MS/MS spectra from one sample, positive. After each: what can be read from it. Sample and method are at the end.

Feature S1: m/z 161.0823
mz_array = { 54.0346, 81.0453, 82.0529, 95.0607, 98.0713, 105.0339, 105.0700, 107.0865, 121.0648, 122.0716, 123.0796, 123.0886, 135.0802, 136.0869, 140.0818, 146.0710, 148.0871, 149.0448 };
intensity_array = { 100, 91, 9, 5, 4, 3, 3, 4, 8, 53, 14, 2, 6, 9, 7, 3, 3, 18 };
The ion is C8H9N4+. Retention time: 855 s.
Peak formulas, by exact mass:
  122.0716: C6H8N3+ (C2HN lost)
  95.0607: C5H7N2+ (C3H2N2 lost)
  81.0453: C4H5N2+ (C4H4N2 lost)
  54.0346: C3H4N+ (C5H5N3 lost)

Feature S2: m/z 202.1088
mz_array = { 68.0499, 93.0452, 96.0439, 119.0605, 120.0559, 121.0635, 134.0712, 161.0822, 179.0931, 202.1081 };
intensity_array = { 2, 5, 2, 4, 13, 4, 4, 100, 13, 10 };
The ion is C10H12N5+. Retention time: 856 s.
Peak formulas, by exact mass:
  202.1081: C10H12N5+ (precursor)
  161.0822: C8H9N4+ (C2H3N lost)
  120.0559: C6H6N3+ (C4H6N2 lost)
  93.0452: C5H5N2+ (C5H7N3 lost)

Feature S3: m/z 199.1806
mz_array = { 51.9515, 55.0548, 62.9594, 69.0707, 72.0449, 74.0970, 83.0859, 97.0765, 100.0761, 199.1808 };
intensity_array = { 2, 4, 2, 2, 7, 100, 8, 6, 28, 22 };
Likely formula C11H22N2O ([M+H]+, ion C11H23N2O+). Class: Organic carbonic acids and derivatives. Retention time: 856 s.
Peak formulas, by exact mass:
  199.1808: C11H23N2O+ (precursor)
  100.0761: C5H10NO+ (C6H13N lost)
  97.0765: C5H9N2+ (C6H14O lost)
  83.0859: C6H11+ (C5H12N2O lost)
  74.0970: C4H12N+ (C7H11NO lost)
  72.0449: C3H6NO+ (C8H17N lost)
Chance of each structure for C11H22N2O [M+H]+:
  3-cyclohexyl-1,1-diethylurea, CCN(CC)C(=O)NC1CCCCC1 (0.20)
  something else (0.80)

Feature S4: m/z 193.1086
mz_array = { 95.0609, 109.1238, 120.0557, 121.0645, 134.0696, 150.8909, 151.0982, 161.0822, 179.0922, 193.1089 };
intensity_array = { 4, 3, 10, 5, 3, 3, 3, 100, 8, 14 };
Likely formula C9H12N4O ([M+H]+, ion C9H13N4O+). Retention time: 856 s.
Peak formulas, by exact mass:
  193.1089: C9H13N4O+ (precursor)
  179.0922: C8H11N4O+ (CH2 lost)
  161.0822: C8H9N4+ (CH4O lost)
  120.0557: C6H6N3+ (C3H7NO lost)

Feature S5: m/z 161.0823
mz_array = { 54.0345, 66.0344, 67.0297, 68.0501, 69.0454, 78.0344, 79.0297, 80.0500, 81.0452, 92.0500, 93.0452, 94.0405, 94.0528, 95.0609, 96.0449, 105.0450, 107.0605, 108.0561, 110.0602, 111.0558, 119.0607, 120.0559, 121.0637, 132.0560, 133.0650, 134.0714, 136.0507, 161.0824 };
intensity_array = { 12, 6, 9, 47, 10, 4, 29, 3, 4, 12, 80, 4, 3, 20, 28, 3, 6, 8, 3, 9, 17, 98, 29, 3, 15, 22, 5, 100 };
The ion is C8H9N4+. Retention time: 856 s.
Peak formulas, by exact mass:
  161.0824: C8H9N4+ (precursor)
  134.0714: C7H8N3+ (HCN lost)
  121.0637: C6H7N3+•
  120.0559: C6H6N3+ (C2H3N lost)
  119.0607: C7H7N2+ (CH2N2 lost)
  108.0561: C5H6N3+ (C3H3N lost)
  107.0605: C6H7N2+ (C2H2N2 lost)
  95.0609: C5H7N2+ (C3H2N2 lost)
  94.0405: C4H4N3+ (C4H5N lost)
  93.0452: C5H5N2+ (C3H4N2 lost)
  92.0500: C6H6N+ (C2H3N3 lost)
  79.0297: C4H3N2+ (C4H6N2 lost)
  78.0344: C5H4N+ (C3H5N3 lost)
  69.0454: C3H5N2+ (C5H4N2 lost)
  68.0501: C4H6N+ (C4H3N3 lost)
  67.0297: C3H3N2+ (C5H6N2 lost)
  66.0344: C4H4N+ (C4H5N3 lost)
  54.0345: C3H4N+ (C5H5N3 lost)

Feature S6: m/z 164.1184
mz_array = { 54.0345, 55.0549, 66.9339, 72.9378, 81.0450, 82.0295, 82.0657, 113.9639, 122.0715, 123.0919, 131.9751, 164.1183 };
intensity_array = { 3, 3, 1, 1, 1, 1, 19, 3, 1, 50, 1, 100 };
The ion is C9H14N3+. Retention time: 858 s.
Peak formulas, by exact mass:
  164.1183: C9H14N3+ (precursor)
  123.0919: C7H11N2+ (C2H3N lost)
  82.0657: C5H8N+ (C4H6N2 lost)
  55.0549: C4H7+ (C5H7N3 lost)
  54.0345: C3H4N+ (C6H10N2 lost)

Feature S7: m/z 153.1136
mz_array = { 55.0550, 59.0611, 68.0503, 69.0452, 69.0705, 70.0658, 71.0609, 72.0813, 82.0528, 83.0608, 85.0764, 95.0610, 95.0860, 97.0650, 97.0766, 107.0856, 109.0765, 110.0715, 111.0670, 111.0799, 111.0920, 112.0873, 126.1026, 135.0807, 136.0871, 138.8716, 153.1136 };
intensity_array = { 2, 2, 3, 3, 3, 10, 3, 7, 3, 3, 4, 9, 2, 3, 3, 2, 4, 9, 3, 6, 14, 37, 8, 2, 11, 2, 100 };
The ion is C7H13N4+. Retention time: 859 s.
Peak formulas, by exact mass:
  153.1136: C7H13N4+ (precursor)
  136.0871: C7H10N3+ (NH3 lost)
  126.1026: C6H12N3+ (HCN lost)
  112.0873: C5H10N3+ (C2H3N lost)
  111.0920: C6H11N2+ (CH2N2 lost)
  111.0670: C4H7N4+ (C3H6 lost)
  110.0715: C5H8N3+ (C2H5N lost)
  109.0765: C6H9N2+ (CH4N2 lost)
  97.0766: C5H9N2+ (C2H4N2 lost)
  95.0610: C5H7N2+ (C2H6N2 lost)
  85.0764: C4H9N2+ (C3H4N2 lost)
  83.0608: C4H7N2+ (C3H6N2 lost)
  72.0813: C4H10N+ (C3H3N3 lost)
  71.0609: C3H7N2+ (C4H6N2 lost)
  70.0658: C4H8N+ (C3H5N3 lost)
  69.0705: C5H9+ (C2H4N4 lost)
  69.0452: C3H5N2+ (C4H8N2 lost)
  68.0503: C4H6N+ (C3H7N3 lost)
  59.0611: C2H7N2+ (C5H6N2 lost)
  55.0550: C4H7+ (C3H6N4 lost)

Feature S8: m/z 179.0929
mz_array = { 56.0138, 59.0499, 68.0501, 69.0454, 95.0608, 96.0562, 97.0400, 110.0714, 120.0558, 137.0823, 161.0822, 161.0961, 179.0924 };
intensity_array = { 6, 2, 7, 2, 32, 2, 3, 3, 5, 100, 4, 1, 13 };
The ion is C8H11N4O+. Retention time: 860 s.
Peak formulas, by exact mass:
  179.0924: C8H11N4O+ (precursor)
  137.0823: C6H9N4+ (C2H2O lost)
  120.0558: C6H6N3+ (C2H5NO lost)
  95.0608: C5H7N2+ (C3H4N2O lost)
  68.0501: C4H6N+ (C4H5N3O lost)
  56.0138: C2H2NO+ (C6H9N3 lost)

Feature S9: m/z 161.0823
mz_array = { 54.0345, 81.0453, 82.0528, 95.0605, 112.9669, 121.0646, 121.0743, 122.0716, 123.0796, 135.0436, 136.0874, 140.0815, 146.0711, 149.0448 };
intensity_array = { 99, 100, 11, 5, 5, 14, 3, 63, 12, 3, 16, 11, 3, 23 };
The ion is C8H9N4+. Retention time: 861 s.
Peak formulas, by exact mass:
  122.0716: C6H8N3+ (C2HN lost)
  121.0646: C6H7N3+•
  95.0605: C5H7N2+ (C3H2N2 lost)
  81.0453: C4H5N2+ (C4H4N2 lost)
  54.0345: C3H4N+ (C5H5N3 lost)

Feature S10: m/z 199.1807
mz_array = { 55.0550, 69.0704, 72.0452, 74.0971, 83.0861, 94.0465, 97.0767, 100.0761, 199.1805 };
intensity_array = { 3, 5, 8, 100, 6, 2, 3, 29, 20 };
Likely formula C11H22N2O ([M+H]+, ion C11H23N2O+). Class: Organic carbonic acids and derivatives. Retention time: 861 s.
Peak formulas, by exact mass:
  199.1805: C11H23N2O+ (precursor)
  100.0761: C5H10NO+ (C6H13N lost)
  83.0861: C6H11+ (C5H12N2O lost)
  74.0971: C4H12N+ (C7H11NO lost)
  72.0452: C3H6NO+ (C8H17N lost)
  69.0704: C5H9+ (C6H14N2O lost)
Chance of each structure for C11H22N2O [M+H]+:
  3-cyclohexyl-1,1-diethylurea, CCN(CC)C(=O)NC1CCCCC1 (0.20)
  something else (0.80)

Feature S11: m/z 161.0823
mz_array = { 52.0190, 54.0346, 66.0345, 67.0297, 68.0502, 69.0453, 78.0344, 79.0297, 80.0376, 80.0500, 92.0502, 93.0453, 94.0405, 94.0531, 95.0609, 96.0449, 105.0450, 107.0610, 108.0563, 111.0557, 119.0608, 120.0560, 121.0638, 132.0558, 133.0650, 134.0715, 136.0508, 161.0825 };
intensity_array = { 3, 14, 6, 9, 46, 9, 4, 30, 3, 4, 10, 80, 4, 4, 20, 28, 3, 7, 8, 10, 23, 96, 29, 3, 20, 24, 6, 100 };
The ion is C8H9N4+. Retention time: 862 s.
Peak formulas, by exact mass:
  161.0825: C8H9N4+ (precursor)
  134.0715: C7H8N3+ (HCN lost)
  121.0638: C6H7N3+•
  120.0560: C6H6N3+ (C2H3N lost)
  119.0608: C7H7N2+ (CH2N2 lost)
  108.0563: C5H6N3+ (C3H3N lost)
  107.0610: C6H7N2+ (C2H2N2 lost)
  95.0609: C5H7N2+ (C3H2N2 lost)
  93.0453: C5H5N2+ (C3H4N2 lost)
  92.0502: C6H6N+ (C2H3N3 lost)
  80.0500: C5H6N+ (C3H3N3 lost)
  79.0297: C4H3N2+ (C4H6N2 lost)
  78.0344: C5H4N+ (C3H5N3 lost)
  69.0453: C3H5N2+ (C5H4N2 lost)
  68.0502: C4H6N+ (C4H3N3 lost)
  67.0297: C3H3N2+ (C5H6N2 lost)
  66.0345: C4H4N+ (C4H5N3 lost)
  54.0346: C3H4N+ (C5H5N3 lost)

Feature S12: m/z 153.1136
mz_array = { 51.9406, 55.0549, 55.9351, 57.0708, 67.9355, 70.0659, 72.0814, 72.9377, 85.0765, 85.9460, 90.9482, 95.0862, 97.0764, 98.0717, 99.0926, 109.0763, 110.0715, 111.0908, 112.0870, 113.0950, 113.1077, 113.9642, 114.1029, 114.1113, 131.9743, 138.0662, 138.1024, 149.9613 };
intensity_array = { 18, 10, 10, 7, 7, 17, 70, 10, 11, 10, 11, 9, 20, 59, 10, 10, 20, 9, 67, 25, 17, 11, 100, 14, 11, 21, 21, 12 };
The ion is C7H13N4+. Retention time: 863 s.
Peak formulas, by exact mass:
  114.1029: C5H12N3+ (C2HN lost)
  113.1077: C6H13N2+ (CN2 lost)
  112.0870: C5H10N3+ (C2H3N lost)
  110.0715: C5H8N3+ (C2H5N lost)
  109.0763: C6H9N2+ (CH4N2 lost)
  99.0926: C5H11N2+ (C2H2N2 lost)
  98.0717: C4H8N3+ (C3H5N lost)
  97.0764: C5H9N2+ (C2H4N2 lost)
  85.0765: C4H9N2+ (C3H4N2 lost)
  72.0814: C4H10N+ (C3H3N3 lost)
  70.0659: C4H8N+ (C3H5N3 lost)
  57.0708: C4H9+ (C3H4N4 lost)
  55.0549: C4H7+ (C3H6N4 lost)

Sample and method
Instrument: Q Exactive HF
Preparation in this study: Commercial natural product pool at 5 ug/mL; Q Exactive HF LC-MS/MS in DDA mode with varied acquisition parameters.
Dose: 5 ug/mL
Method: DDA, monoisotopic selection off
Material: commercial natural products pool
Data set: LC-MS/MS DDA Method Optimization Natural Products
Tags: Natural compounds, Parameters, DDA
